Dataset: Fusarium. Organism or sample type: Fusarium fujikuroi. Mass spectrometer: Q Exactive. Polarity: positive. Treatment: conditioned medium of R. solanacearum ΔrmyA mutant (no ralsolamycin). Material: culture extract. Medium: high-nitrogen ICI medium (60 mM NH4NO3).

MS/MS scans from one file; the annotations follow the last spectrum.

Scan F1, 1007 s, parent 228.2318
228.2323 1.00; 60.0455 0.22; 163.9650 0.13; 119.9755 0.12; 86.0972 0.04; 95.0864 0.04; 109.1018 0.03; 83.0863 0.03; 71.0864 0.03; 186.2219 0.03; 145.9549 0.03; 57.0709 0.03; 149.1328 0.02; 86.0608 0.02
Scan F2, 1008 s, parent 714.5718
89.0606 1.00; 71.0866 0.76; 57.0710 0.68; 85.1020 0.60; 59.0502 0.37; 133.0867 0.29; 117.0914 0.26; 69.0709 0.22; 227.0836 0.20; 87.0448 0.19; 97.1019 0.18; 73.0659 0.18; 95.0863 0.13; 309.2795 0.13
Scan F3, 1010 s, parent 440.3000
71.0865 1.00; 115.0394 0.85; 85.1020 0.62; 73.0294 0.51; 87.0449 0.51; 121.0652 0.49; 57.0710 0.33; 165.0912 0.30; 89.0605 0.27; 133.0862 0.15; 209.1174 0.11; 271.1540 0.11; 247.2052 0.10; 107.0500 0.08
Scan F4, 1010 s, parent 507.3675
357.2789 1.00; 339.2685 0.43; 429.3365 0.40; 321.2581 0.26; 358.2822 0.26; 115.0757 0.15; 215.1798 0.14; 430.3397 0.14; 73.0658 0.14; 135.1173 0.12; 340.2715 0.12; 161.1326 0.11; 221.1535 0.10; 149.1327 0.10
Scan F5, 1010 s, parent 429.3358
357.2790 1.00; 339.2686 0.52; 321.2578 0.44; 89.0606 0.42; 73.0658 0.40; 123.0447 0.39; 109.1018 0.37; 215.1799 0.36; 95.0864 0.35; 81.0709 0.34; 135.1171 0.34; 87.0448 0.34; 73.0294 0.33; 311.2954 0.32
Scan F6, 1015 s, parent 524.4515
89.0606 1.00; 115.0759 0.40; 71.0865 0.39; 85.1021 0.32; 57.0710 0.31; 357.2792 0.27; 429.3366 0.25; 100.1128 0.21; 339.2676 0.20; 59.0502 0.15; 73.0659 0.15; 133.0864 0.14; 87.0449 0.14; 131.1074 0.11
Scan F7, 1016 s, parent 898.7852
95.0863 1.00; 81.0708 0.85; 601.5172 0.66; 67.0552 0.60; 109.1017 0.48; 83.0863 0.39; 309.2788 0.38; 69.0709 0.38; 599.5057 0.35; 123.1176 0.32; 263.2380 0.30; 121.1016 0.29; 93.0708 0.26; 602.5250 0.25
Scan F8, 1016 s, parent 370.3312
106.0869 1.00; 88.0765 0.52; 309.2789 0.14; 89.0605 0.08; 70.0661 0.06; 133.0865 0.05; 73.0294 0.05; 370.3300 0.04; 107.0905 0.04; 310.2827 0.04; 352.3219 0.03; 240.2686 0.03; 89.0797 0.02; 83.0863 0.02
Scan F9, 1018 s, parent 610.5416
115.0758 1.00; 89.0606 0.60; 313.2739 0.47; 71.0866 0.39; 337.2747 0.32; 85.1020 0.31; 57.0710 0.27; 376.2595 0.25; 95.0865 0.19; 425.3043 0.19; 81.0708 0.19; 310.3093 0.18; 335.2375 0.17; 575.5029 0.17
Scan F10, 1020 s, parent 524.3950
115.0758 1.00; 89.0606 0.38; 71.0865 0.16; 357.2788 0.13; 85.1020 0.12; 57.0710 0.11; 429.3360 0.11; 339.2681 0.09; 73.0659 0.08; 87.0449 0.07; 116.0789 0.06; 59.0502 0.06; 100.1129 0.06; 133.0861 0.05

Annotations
F1 (228.2318): C14H30NO+; most likely C14H29NO as [M+H]+. No structure assigned.
Peaks:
57.0709: C4H9+
60.0455: C2H6NO+
71.0864: C5H11+
83.0863: C6H11+
86.0608: C4H8NO+
86.0972: C5H12N+
95.0864: C7H11+
109.1018: C8H13+
186.2219: C12H28N+ (loss of C2H2O)
228.2323: C14H30NO+ precursor
Candidates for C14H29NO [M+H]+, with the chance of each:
N-dodecylacetamide, CCCCCCCCCCCCNC(C)=O 0.35
something else 0.65
F2 (714.5718): C37H80NO11+; most likely C37H76O11 as [M+NH4]+. No structure assigned.
Peaks:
57.0710: C4H9+
59.0502: C3H7O+
69.0709: C5H9+
71.0866: C5H11+
73.0659: C4H9O+
85.1020: C6H13+
87.0448: C4H7O2+
95.0863: C7H11+
97.1019: C7H13+
117.0914: C6H13O2+
309.2795: C20H37O2+
Candidates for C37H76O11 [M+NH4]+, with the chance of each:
CCCCCCCCCCCCCCCCCOCCOCCOCCOCCOCCOCCOCCOCCOCCOCCO 0.10
something else 0.90
F3 (440.3000): C24H42NO6+; most likely C24H38O6 as [M+NH4]+. No structure assigned.
Peaks:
57.0710: C4H9+
71.0865: C5H11+
73.0294: C3H5O2+
85.1020: C6H13+
87.0449: C4H7O2+
107.0500: C7H7O+
115.0394: C5H7O3+
121.0652: C8H9O+
165.0912: C10H13O2+
209.1174: C12H17O3+
247.2052: C17H27O+
271.1540: C14H23O5+
F4 (507.3675): C30H51O6+; most likely C30H50O6 as [M+H]+. No structure assigned. Class: Steroids and steroid derivatives.
Peaks:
73.0658: C4H9O+
115.0757: C6H11O2+
135.1173: C10H15+
149.1327: C11H17+
161.1326: C12H17+
215.1798: C16H23+
221.1535: C14H21O2+
357.2789: C24H37O2+
429.3365: C28H45O3+ (loss of C2H6O3)
F5 (429.3358): The ion is C28H45O3+. Class: Steroids and steroid derivatives.
Peaks:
73.0294: C3H5O2+
73.0658: C4H9O+
81.0709: C6H9+
87.0448: C4H7O2+
95.0864: C7H11+
109.1018: C8H13+
123.0447: C7H7O2+
135.1171: C10H15+
215.1799: C16H23+
311.2954: C20H39O2+
339.2686: C24H35O+ (loss of C4H10O2)
357.2790: C24H37O2+ (loss of C4H8O)
F6 (524.4515): The ion is C28H62NO7+. Class: Organooxygen compounds.
Peaks:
57.0710: C4H9+
59.0502: C3H7O+
71.0865: C5H11+
73.0659: C4H9O+
85.1021: C6H13+
87.0449: C4H7O2+
115.0759: C6H11O2+
131.1074: C7H15O2+
F7 (898.7852): The ion is C57H104NO6+. Class: Glycerolipids.
Peaks:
67.0552: C5H7+
69.0709: C5H9+
81.0708: C6H9+
83.0863: C6H11+
93.0708: C7H9+
95.0863: C7H11+
109.1017: C8H13+
121.1016: C9H13+
123.1176: C9H15+
263.2380: C18H31O+
309.2788: C20H37O2+
599.5057: C39H67O4+
F8 (370.3312): C22H43NO3, [M+H]+: FA 18:1 amide of diethanolamine or an isomer (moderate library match). (N-acyl amide).
Peaks:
70.0661: C4H8N+
73.0294: C3H5O2+
88.0765: C4H10NO+
106.0869: C4H12NO2+
309.2789: C20H37O2+ (loss of C2H7NO)
352.3219: C22H42NO2+ (loss of H2O)
370.3300: C22H44NO3+ precursor
F9 (610.5416): Fragments are those of a diacylglycerol. Mass fits DG 16:0_18:2, C37H68O5, as [M+NH4]+.
Peaks:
57.0710: C4H9+
71.0866: C5H11+
81.0708: C6H9+
85.1020: C6H13+
95.0865: C7H11+
115.0758: C6H11O2+
313.2739: C19H37O3+
337.2747: C21H37O3+
575.5029: C37H67O4+ (loss of H2O + NH3)
F10 (524.3950): C30H54NO6+; most likely C30H50O6 as [M+NH4]+. No structure assigned. Class: Steroids and steroid derivatives.
Peaks:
57.0710: C4H9+
59.0502: C3H7O+
71.0865: C5H11+
73.0659: C4H9O+
85.1020: C6H13+
87.0449: C4H7O2+
115.0758: C6H11O2+
429.3360: C28H45O3+ (loss of C2H9NO3)
